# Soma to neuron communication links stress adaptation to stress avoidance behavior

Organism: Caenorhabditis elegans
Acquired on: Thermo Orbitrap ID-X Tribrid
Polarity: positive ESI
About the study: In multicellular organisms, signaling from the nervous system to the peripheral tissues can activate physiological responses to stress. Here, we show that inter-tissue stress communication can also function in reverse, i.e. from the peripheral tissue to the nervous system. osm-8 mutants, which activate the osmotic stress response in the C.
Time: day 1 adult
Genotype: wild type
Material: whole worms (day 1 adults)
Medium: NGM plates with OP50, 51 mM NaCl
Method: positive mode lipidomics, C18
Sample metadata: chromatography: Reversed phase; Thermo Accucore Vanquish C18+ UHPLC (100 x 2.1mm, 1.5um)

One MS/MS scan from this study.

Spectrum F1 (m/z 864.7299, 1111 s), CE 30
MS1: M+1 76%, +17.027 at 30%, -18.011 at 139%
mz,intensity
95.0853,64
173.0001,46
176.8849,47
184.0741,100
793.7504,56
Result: Unknown.
